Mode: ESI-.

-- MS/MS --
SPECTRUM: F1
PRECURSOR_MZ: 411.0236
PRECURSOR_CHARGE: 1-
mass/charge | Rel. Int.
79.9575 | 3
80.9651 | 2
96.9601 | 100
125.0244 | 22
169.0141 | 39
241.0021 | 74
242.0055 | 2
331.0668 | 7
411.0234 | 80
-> Ion formula C13H15O13S-; adduct and structure open. (p = 1.00). Collision energy 27.5.
Assigned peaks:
- 411.0234 C13H15O13S- precursor
- 331.0668 C13H15O10- (SO3 lost)
- 241.0021 C6H9O8S- (C7H6O5 lost)
- 169.0141 C7H5O5-
- 125.0244 C6H5O3-
- 96.9601 HO4S-

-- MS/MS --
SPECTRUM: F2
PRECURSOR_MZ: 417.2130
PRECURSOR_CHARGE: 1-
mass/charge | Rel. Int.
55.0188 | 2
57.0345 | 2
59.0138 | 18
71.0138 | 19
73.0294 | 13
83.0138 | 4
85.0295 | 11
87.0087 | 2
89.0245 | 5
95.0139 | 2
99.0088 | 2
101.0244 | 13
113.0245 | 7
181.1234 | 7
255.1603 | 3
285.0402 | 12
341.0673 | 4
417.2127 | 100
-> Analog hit: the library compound | CC(O)C=CC1C(C)C(OC2OC(CO)C(O)C(O)C2O)C(O)CC1(C)C | [M-H]- | delta +27.9949 | +CO. Formula C20H34O9, [M-H]-. The scaffold is a hypothesis. Collision energy 27.5.
Assigned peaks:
- 417.2127 C20H33O9- precursor
- 255.1603 C14H23O4- (C6H10O5 lost)
- 113.0245 C5H5O3-
- 101.0244 C4H5O3-
- 99.0088 C4H3O3-
- 95.0139 C5H3O2-
- 89.0245 C3H5O3-
- 87.0087 C3H3O3-
- 85.0295 C4H5O2-
- 83.0138 C4H3O2-
- 73.0294 C3H5O2-
- 71.0138 C3H3O2-
- 59.0138 C2H3O2-
- 57.0345 C3H5O-
- 55.0188 C3H3O-

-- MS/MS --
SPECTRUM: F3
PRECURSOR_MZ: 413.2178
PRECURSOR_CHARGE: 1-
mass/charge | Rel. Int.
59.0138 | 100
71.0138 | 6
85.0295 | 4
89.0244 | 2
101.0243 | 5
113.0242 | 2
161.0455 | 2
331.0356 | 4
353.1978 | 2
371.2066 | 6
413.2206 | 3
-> C21H33O8-; most likely C21H34O8 as [M-H]-. No structure assigned. (p = 0.98). Collision energy 27.5.
Assigned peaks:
- 413.2206 C21H33O8- precursor
- 101.0243 C4H5O3-
- 71.0138 C3H3O2-
- 59.0138 C2H3O2-
Chance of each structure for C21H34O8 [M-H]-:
- 0.10 CC(=O)OC1C(OC(C)CCC2C(C)=CC(=O)CC2(C)C)OC(CO)C(O)C1O (in silico)
- 0.90 not listed

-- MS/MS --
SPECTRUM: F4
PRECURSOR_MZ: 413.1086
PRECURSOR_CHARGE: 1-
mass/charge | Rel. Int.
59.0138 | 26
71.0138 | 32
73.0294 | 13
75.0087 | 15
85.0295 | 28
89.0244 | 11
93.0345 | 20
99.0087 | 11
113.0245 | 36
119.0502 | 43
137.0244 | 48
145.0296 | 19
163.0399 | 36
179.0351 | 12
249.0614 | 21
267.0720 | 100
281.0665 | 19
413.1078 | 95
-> Ion formula C18H21O11-; adduct and structure open. (p = 1.00). Collision energy 27.5.
Assigned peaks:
- 413.1078 C18H21O11- precursor
- 281.0665 C13H13O7- (C5H8O4 lost)
- 267.0720 C9H15O9- (C9H6O2 lost)
- 249.0614 C9H13O8- (C9H8O3 lost)
- 179.0351 C9H7O4-
- 163.0399 C9H7O3-
- 145.0296 C9H5O2-
- 137.0244 C7H5O3-
- 119.0502 C8H7O-
- 113.0245 C5H5O3-
- 99.0087 C4H3O3-
- 93.0345 C6H5O-
- 89.0244 C3H5O3-
- 85.0295 C4H5O2-
- 75.0087 C2H3O3-
- 73.0294 C3H5O2-
- 71.0138 C3H3O2-
- 59.0138 C2H3O2-

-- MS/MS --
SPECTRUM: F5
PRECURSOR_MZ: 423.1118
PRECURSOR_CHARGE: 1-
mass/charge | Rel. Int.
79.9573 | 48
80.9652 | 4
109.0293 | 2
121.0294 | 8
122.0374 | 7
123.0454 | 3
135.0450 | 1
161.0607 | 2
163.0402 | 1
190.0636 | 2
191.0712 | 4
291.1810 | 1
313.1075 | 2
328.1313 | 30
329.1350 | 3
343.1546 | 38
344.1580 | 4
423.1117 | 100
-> C20H23O8S-; most likely C20H24O8S as [M-H]-. No structure assigned. (p = 0.99). Collision energy 27.5.
Assigned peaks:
- 423.1117 C20H23O8S- precursor
- 343.1546 C20H23O5- (SO3 lost)
- 328.1313 C19H20O5-•
- 191.0712 C11H11O3-
- 123.0454 C7H7O2-
- 122.0374 C7H6O2-•
- 121.0294 C7H5O2-
- 109.0293 C6H5O2-
- 80.9652 HO3S-

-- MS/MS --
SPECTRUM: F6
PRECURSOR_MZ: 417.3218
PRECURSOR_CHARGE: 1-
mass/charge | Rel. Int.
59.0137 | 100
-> Ion formula C23H45O6-; adduct and structure open. (p = 0.94). Collision energy 27.5.
Assigned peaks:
- 59.0137 C2H3O2-

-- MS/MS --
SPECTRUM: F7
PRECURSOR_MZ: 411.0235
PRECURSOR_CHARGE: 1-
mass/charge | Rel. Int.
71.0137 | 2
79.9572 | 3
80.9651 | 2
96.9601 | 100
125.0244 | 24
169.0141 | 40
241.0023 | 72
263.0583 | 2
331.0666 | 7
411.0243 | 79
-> Ion formula C13H15O13S-; adduct and structure open. (p = 1.00). Collision energy 27.5.
Assigned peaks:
- 411.0243 C13H15O13S- precursor
- 331.0666 C13H15O10- (SO3 lost)
- 241.0023 C6H9O8S- (C7H6O5 lost)
- 169.0141 C7H5O5-
- 125.0244 C6H5O3-
- 96.9601 HO4S-

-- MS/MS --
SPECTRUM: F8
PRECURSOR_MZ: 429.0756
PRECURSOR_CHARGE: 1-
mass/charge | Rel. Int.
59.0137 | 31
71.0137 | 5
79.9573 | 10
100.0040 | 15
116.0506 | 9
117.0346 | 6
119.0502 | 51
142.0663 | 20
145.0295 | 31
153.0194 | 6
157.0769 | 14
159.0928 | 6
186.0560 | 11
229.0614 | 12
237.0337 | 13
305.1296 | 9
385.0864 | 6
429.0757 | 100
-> C20H17N2O7S-; most likely C20H18N2O7S as [M-H]-. No structure assigned. (p = 0.98). Collision energy 27.5.
Assigned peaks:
- 429.0757 C20H17N2O7S- precursor
- 385.0864 C19H17N2O5S- (CO2 lost)
- 305.1296 C19H17N2O2- (CO5S lost)
- 237.0337 C10H9N2O3S- (C10H8O4 lost)
- 229.0614 C12H9N2O3-
- 186.0560 C11H8NO2-
- 159.0928 C10H11N2-
- 157.0769 C10H9N2-
- 153.0194 C7H5O4-
- 145.0295 C9H5O2-
- 142.0663 C10H8N-
- 119.0502 C8H7O-
- 117.0346 C8H5O-
- 116.0506 C8H6N-
- 100.0040 C3H2NO3-
- 71.0137 C3H3O2-
- 59.0137 C2H3O2-

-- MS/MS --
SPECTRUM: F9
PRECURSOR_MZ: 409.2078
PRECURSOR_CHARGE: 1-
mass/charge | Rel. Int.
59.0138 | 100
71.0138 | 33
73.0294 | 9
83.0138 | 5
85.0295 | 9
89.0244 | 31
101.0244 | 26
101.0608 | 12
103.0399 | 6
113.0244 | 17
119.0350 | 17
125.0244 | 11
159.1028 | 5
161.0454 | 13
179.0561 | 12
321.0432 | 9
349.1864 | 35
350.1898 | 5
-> Ion formula C18H33O10-; adduct and structure open. (p = 0.99). Collision energy 27.5.
Assigned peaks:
- 349.1864 C16H29O8- (C2H4O2 lost)
- 179.0561 C6H11O6-
- 161.0454 C6H9O5-
- 159.1028 C8H15O3-
- 125.0244 C6H5O3-
- 119.0350 C4H7O4-
- 113.0244 C5H5O3-
- 103.0399 C4H7O3-
- 101.0608 C5H9O2-
- 101.0244 C4H5O3-
- 89.0244 C3H5O3-
- 85.0295 C4H5O2-
- 83.0138 C4H3O2-
- 73.0294 C3H5O2-
- 71.0138 C3H3O2-
- 59.0138 C2H3O2-

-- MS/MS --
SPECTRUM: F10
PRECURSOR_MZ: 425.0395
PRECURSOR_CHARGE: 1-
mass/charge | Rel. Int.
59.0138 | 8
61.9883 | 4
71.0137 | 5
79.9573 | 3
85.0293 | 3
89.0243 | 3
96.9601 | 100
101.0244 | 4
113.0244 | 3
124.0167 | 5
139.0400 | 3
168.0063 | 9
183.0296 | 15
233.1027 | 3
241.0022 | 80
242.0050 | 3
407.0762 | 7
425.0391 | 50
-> C14H17O13S-; most likely C14H18O13S as [M-H]-. No structure assigned. (p = 0.94). Collision energy 27.5.
Assigned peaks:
- 425.0391 C14H17O13S- precursor
- 241.0022 C6H9O8S- (C8H8O5 lost)
- 183.0296 C8H7O5-
- 101.0244 C4H5O3-
- 96.9601 HO4S-
- 71.0137 C3H3O2-
- 59.0138 C2H3O2-

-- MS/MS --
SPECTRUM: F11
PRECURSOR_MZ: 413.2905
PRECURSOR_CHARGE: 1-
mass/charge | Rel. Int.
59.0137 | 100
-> Ion formula C23H41O6-; adduct and structure open. (p = 0.98). Collision energy 27.5.
Assigned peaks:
- 59.0137 C2H3O2-

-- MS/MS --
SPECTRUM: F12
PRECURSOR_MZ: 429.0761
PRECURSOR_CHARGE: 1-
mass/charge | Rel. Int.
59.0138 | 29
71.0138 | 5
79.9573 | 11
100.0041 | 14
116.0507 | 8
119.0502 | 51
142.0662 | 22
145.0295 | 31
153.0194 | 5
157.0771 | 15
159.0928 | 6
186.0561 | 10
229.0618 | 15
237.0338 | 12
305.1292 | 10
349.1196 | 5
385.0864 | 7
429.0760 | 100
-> C20H17N2O7S-; most likely C20H18N2O7S as [M-H]-. No structure assigned. Class: Carboxylic acids and derivatives. (p = 0.98). Collision energy 27.5.
Assigned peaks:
- 429.0760 C20H17N2O7S- precursor
- 385.0864 C19H17N2O5S- (CO2 lost)
- 349.1196 C20H17N2O4- (SO3 lost)
- 305.1292 C19H17N2O2- (CO5S lost)
- 237.0338 C10H9N2O3S- (C10H8O4 lost)
- 229.0618 C12H9N2O3-
- 186.0561 C11H8NO2-
- 159.0928 C10H11N2-
- 157.0771 C10H9N2-
- 153.0194 C7H5O4-
- 145.0295 C9H5O2-
- 142.0662 C10H8N-
- 119.0502 C8H7O-
- 116.0507 C8H6N-
- 100.0041 C3H2NO3-
- 71.0138 C3H3O2-
- 59.0138 C2H3O2-

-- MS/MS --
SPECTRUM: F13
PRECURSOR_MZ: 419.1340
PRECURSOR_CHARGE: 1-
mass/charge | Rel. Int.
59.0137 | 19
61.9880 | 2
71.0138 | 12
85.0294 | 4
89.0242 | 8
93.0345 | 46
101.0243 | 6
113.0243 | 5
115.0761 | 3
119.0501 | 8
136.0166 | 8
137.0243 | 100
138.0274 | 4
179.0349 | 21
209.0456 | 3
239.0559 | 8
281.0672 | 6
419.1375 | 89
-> C21H23O9-; most likely C21H24O9 as [M-H]-. No structure assigned. (p = 0.99). Collision energy 27.5.
Assigned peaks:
- 419.1375 C21H23O9- precursor
- 281.0672 C13H13O7- (C8H10O2 lost)
- 239.0559 C11H11O6- (C10H12O3 lost)
- 179.0349 C9H7O4-
- 137.0243 C7H5O3-
- 119.0501 C8H7O-
- 113.0243 C5H5O3-
- 101.0243 C4H5O3-
- 93.0345 C6H5O-
- 89.0242 C3H5O3-
- 85.0294 C4H5O2-
- 71.0138 C3H3O2-
- 59.0137 C2H3O2-
Chance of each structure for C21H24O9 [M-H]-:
- 0.20 O=C(OCC1OC(OCCc2ccc(O)cc2)C(O)C(O)C1O)c1ccc(O)cc1 (in silico)
- 0.04 O=C(OC1C(OCCc2ccc(O)cc2)OC(CO)C(O)C1O)c1ccc(O)cc1
- 0.76 not listed

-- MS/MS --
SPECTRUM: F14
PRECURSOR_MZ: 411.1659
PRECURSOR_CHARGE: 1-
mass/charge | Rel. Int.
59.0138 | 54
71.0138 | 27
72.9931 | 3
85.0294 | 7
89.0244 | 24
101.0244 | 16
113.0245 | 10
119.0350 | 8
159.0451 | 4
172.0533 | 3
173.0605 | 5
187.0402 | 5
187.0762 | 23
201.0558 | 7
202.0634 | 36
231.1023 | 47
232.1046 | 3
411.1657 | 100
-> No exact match. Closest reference: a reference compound, CC(C)=CCc1cc(OC2OC(CO)C(O)C(O)C2O)cc(CC=C(C)C)c1C(O)C(=O)O ([M-H]- 465.2130), shifted by -54.0470 (-C4H6). So [M-H]- of C20H28O9. Treat the relationship as a lead only. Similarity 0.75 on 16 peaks. Collision energy 27.5.
Assigned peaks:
- 411.1657 C20H27O9- precursor
- 231.1023 C14H15O3- (C6H12O6 lost)
- 119.0350 C4H7O4-
- 113.0245 C5H5O3-
- 101.0244 C4H5O3-
- 89.0244 C3H5O3-
- 85.0294 C4H5O2-
- 72.9931 C2HO3-
- 71.0138 C3H3O2-
- 59.0138 C2H3O2-

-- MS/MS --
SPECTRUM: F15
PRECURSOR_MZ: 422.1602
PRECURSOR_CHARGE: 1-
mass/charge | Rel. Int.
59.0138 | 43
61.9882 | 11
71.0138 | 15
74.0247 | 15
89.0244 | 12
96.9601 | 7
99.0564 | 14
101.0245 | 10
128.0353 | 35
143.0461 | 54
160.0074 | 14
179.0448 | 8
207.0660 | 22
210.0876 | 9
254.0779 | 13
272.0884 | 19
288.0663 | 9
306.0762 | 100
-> Ion formula C16H28N3O8S-; adduct and structure open. Class: Carboxylic acids and derivatives. (p = 0.93). Collision energy 27.5.
Assigned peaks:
- 306.0762 C10H16N3O6S- (C6H12O2 lost)
- 288.0663 C10H14N3O5S- (C6H14O3 lost)
- 272.0884 C10H14N3O6- (C6H14O2S lost)
- 254.0779 C10H12N3O5- (C6H16O3S lost)
- 207.0660 C11H11O4-
- 160.0074 C5H6NO3S-
- 143.0461 C5H7N2O3-
- 128.0353 C5H6NO3-
- 101.0245 C4H5O3-
- 99.0564 C4H7N2O-
- 96.9601 HO4S-
- 89.0244 C3H5O3-
- 74.0247 C2H4NO2-
- 71.0138 C3H3O2-
- 59.0138 C2H3O2-

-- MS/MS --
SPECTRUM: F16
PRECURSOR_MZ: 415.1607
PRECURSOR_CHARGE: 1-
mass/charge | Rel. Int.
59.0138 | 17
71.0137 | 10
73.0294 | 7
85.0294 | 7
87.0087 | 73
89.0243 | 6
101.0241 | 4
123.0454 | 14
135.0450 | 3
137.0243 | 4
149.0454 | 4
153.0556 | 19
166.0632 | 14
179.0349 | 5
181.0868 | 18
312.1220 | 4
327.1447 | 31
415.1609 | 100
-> Ion formula C19H27O10-; adduct and structure open. (p = 0.96). Collision energy 27.5.
Assigned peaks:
- 415.1609 C19H27O10- precursor
- 327.1447 C16H23O7- (C3H4O3 lost)
- 181.0868 C10H13O3-
- 179.0349 C9H7O4-
- 166.0632 C9H10O3-•
- 153.0556 C8H9O3-
- 149.0454 C5H9O5-
- 137.0243 C7H5O3-
- 135.0450 C8H7O2-
- 123.0454 C7H7O2-
- 101.0241 C4H5O3-
- 89.0243 C3H5O3-
- 87.0087 C3H3O3-
- 85.0294 C4H5O2-
- 73.0294 C3H5O2-
- 71.0137 C3H3O2-
- 59.0138 C2H3O2-

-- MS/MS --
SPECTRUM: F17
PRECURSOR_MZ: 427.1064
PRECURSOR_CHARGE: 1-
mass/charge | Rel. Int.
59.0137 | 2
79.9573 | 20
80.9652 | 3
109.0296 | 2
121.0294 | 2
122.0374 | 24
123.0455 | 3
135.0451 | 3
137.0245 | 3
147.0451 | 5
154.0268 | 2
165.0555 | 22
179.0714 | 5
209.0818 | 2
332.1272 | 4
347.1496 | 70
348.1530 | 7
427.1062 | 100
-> C19H23O9S-; most likely C19H24O9S as [M-H]-. No structure assigned. Class: Dibenzylbutane lignans. (p = 0.95). Collision energy 27.5.
Assigned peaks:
- 427.1062 C19H23O9S- precursor
- 347.1496 C19H23O6- (SO3 lost)
- 179.0714 C10H11O3-
- 165.0555 C9H9O3-
- 147.0451 C9H7O2-
- 137.0245 C7H5O3-
- 135.0451 C8H7O2-
- 123.0455 C7H7O2-
- 122.0374 C7H6O2-•
Chance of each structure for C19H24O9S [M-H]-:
- 0.06 COc1cc(CC(CO)C(CO)Cc2ccc(O)c(O)c2)ccc1OS(=O)(=O)O (in silico)
- 0.04 COc1cc(CC(CO)C(CO)Cc2ccc(O)c(OS(=O)(=O)O)c2)ccc1O (in silico)
- 0.03 COc1cc(CC(CO)C(CO)Cc2ccc(OS(=O)(=O)O)c(O)c2)ccc1O (in silico)
- 0.87 not listed

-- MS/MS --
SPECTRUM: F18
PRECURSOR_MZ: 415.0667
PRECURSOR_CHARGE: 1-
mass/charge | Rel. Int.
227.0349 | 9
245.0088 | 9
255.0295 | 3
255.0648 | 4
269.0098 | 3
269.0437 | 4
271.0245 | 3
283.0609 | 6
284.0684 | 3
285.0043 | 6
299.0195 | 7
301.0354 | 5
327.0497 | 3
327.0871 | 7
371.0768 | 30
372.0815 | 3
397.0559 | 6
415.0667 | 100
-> C20H15O10-; most likely C20H16O10 as [M-H]-. No structure assigned. (p = 0.98). Collision energy 27.5.
Assigned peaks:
- 415.0667 C20H15O10- precursor
- 397.0559 C20H13O9- (H2O lost)
- 371.0768 C19H15O8- (CO2 lost)
- 327.0871 C18H15O6- (C2O4 lost)
- 301.0354 C15H9O7- (C5H6O3 lost)
- 283.0609 C16H11O5- (C4H4O5 lost)
- 227.0349 C13H7O4- (C7H8O6 lost)

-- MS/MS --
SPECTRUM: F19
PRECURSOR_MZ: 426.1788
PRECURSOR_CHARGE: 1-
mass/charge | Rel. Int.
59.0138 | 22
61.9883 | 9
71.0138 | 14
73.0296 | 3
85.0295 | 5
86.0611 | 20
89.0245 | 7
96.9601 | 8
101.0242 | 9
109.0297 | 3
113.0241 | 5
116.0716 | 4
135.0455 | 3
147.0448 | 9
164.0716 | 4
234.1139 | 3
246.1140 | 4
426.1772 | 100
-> Ion formula C20H28NO9-; adduct and structure open. (p = 0.98). Collision energy 27.5.
Assigned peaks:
- 426.1772 C20H28NO9- precursor
- 246.1140 C14H16NO3- (C6H12O6 lost)
- 234.1139 C13H16NO3- (C7H12O6 lost)
- 164.0716 C9H10NO2-
- 147.0448 C9H7O2-
- 135.0455 C8H7O2-
- 116.0716 C5H10NO2-
- 113.0241 C5H5O3-
- 109.0297 C6H5O2-
- 101.0242 C4H5O3-
- 89.0245 C3H5O3-
- 86.0611 C4H8NO-
- 85.0295 C4H5O2-
- 73.0296 C3H5O2-
- 71.0138 C3H3O2-
- 59.0138 C2H3O2-

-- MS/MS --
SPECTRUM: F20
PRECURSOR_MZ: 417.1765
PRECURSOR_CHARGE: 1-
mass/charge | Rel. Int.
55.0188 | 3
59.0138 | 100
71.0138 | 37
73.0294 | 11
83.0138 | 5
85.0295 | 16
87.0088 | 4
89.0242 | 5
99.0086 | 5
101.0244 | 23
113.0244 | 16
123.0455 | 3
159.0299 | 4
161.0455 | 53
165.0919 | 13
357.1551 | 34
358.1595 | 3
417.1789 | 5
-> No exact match. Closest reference: 2-(6-hydroxy-2,6-dimethylocta-2,7-dienoxy)-6-(hydroxymethyl)oxane-3,4,5-triol, C=CC(C)(O)CCC=C(C)COC1OC(CO)C(O)C(O)C1O ([M-H]- 331.1762), shifted by +86.0004 (+C3H2O3). Ion C19H29O10-, neutral C19H30O10. The scaffold is a hypothesis. Collision energy 27.5.
Assigned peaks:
- 417.1789 C19H29O10- precursor
- 161.0455 C6H9O5-
- 159.0299 C6H7O5-
- 113.0244 C5H5O3-
- 101.0244 C4H5O3-
- 99.0086 C4H3O3-
- 89.0242 C3H5O3-
- 87.0088 C3H3O3-
- 85.0295 C4H5O2-
- 83.0138 C4H3O2-
- 73.0294 C3H5O2-
- 71.0138 C3H3O2-
- 59.0138 C2H3O2-
- 55.0188 C3H3O-

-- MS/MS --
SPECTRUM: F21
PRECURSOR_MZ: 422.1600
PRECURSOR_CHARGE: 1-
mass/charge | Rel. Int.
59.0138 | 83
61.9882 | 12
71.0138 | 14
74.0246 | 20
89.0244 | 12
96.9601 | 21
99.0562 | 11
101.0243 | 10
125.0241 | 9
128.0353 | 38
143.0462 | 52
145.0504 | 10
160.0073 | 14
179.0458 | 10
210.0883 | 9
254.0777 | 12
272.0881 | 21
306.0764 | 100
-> Ion formula C16H28N3O8S-; adduct and structure open. Class: Carboxylic acids and derivatives. (p = 0.93). Collision energy 27.5.
Assigned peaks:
- 306.0764 C10H16N3O6S- (C6H12O2 lost)
- 210.0883 C9H12N3O3-
- 179.0458 C8H7N2O3-
- 160.0073 C5H6NO3S-
- 143.0462 C5H7N2O3-
- 128.0353 C5H6NO3-
- 125.0241 C6H5O3-
- 101.0243 C4H5O3-
- 99.0562 C4H7N2O-
- 96.9601 HO4S-
- 89.0244 C3H5O3-
- 74.0246 C2H4NO2-
- 71.0138 C3H3O2-
- 59.0138 C2H3O2-

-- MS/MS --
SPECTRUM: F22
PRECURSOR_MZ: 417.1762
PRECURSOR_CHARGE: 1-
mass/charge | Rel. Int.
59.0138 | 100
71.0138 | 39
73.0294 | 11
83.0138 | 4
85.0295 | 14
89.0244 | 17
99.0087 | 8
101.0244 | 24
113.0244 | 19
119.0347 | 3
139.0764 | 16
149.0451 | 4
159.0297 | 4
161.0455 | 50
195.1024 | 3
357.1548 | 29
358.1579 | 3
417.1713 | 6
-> Ion formula C19H29O10-; adduct and structure open. (p = 1.00). Collision energy 27.5.
Assigned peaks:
- 161.0455 C6H9O5-
- 159.0297 C6H7O5-
- 139.0764 C8H11O2-
- 113.0244 C5H5O3-
- 101.0244 C4H5O3-
- 99.0087 C4H3O3-
- 89.0244 C3H5O3-
- 85.0295 C4H5O2-
- 83.0138 C4H3O2-
- 73.0294 C3H5O2-
- 71.0138 C3H3O2-
- 59.0138 C2H3O2-

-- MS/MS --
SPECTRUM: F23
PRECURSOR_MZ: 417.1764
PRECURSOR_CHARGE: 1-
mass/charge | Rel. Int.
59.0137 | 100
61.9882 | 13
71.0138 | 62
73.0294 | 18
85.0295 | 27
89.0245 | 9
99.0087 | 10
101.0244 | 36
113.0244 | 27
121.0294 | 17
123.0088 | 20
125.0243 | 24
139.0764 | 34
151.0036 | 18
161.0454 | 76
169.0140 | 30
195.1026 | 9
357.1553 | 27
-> Ion formula C19H29O10-; adduct and structure open. (p = 1.00). Collision energy 27.5.
Assigned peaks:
- 357.1553 C17H25O8- (C2H4O2 lost)
- 195.1026 C11H15O3-
- 169.0140 C7H5O5-
- 161.0454 C6H9O5-
- 139.0764 C8H11O2-
- 125.0243 C6H5O3-
- 121.0294 C7H5O2-
- 113.0244 C5H5O3-
- 101.0244 C4H5O3-
- 99.0087 C4H3O3-
- 89.0245 C3H5O3-
- 85.0295 C4H5O2-
- 73.0294 C3H5O2-
- 71.0138 C3H3O2-
- 59.0137 C2H3O2-

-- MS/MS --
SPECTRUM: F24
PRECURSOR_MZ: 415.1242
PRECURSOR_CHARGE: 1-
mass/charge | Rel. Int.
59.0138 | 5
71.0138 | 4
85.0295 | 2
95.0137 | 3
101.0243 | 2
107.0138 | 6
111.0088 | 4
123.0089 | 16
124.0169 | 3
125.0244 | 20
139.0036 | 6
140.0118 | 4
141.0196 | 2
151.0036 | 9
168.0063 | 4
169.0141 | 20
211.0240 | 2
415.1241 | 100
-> C18H23O11-; most likely C18H24O11 as [M-H]-. No structure assigned. (p = 1.00). Collision energy 27.5.
Assigned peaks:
- 415.1241 C18H23O11- precursor
- 169.0141 C7H5O5-
- 168.0063 C7H4O5-•
- 141.0196 C6H5O4-
- 140.0118 C6H4O4-•
- 125.0244 C6H5O3-
- 124.0169 C6H4O3-•
- 111.0088 C5H3O3-
- 101.0243 C4H5O3-
- 95.0137 C5H3O2-
- 85.0295 C4H5O2-
- 71.0138 C3H3O2-
- 59.0138 C2H3O2-

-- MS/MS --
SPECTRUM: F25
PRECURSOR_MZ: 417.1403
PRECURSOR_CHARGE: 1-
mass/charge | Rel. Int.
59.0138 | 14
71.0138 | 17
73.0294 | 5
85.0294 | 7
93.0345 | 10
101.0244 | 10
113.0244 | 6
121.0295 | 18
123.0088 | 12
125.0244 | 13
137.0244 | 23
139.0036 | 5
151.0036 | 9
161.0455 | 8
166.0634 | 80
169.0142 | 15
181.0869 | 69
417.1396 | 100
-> C18H25O11-; most likely C18H26O11 as [M-H]-. No structure assigned. (p = 0.84). Collision energy 27.5.
Assigned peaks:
- 417.1396 C18H25O11- precursor
- 181.0869 C10H13O3-
- 169.0142 C7H5O5-
- 166.0634 C9H10O3-•
- 161.0455 C6H9O5-
- 137.0244 C7H5O3-
- 125.0244 C6H5O3-
- 121.0295 C7H5O2-
- 113.0244 C5H5O3-
- 101.0244 C4H5O3-
- 93.0345 C6H5O-
- 85.0294 C4H5O2-
- 73.0294 C3H5O2-
- 71.0138 C3H3O2-
- 59.0138 C2H3O2-

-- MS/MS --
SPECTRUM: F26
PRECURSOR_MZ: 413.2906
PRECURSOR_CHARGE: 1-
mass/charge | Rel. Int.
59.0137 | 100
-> Ion formula C23H41O6-; adduct and structure open. (p = 0.98). Collision energy 27.5.
Assigned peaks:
- 59.0137 C2H3O2-

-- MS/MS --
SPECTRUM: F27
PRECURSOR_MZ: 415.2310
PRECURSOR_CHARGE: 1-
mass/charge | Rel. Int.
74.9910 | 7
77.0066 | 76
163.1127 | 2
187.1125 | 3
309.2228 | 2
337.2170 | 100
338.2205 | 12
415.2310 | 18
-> Ion formula C25H35O3S-; adduct and structure open. (p = 0.92). Collision energy 27.5.
Assigned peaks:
- 415.2310 C25H35O3S- precursor
- 337.2170 C23H29O2- (C2H6OS lost)
- 77.0066 C2H5OS-
- 74.9910 C2H3OS-

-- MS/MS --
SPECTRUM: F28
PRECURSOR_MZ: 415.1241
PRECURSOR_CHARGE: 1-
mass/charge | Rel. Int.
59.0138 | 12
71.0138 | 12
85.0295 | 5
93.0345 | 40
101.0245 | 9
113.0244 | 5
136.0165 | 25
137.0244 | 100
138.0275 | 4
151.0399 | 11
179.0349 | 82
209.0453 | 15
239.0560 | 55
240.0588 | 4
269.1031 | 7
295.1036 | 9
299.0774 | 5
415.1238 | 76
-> C18H23O11-; most likely C18H24O11 as [M-H]-. No structure assigned. (p = 0.98). Collision energy 27.5.
Assigned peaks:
- 415.1238 C18H23O11- precursor
- 299.0774 C13H15O8- (C5H8O3 lost)
- 295.1036 C11H19O9- (C7H4O2 lost)
- 269.1031 C13H17O6- (C5H6O5 lost)
- 239.0560 C11H11O6- (C7H12O5 lost)
- 209.0453 C10H9O5-
- 179.0349 C9H7O4-
- 151.0399 C8H7O3-
- 137.0244 C7H5O3-
- 136.0165 C7H4O3-•
- 113.0244 C5H5O3-
- 101.0245 C4H5O3-
- 93.0345 C6H5O-
- 85.0295 C4H5O2-
- 71.0138 C3H3O2-
- 59.0138 C2H3O2-

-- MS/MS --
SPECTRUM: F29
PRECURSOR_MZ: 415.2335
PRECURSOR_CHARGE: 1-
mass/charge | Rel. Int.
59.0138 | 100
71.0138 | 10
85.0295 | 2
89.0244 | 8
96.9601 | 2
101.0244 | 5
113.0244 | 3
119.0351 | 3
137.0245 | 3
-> Ion formula C21H35O8-; adduct and structure open. (p = 1.00). Collision energy 27.5.
Assigned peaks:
- 101.0244 C4H5O3-
- 89.0244 C3H5O3-
- 71.0138 C3H3O2-
- 59.0138 C2H3O2-

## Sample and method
Species named by the depositors: Camellia sinensis
MS platform: Q Exactive
Project: Reference metabolome of Camellia sinensis, several tissues, redundant spectra removed
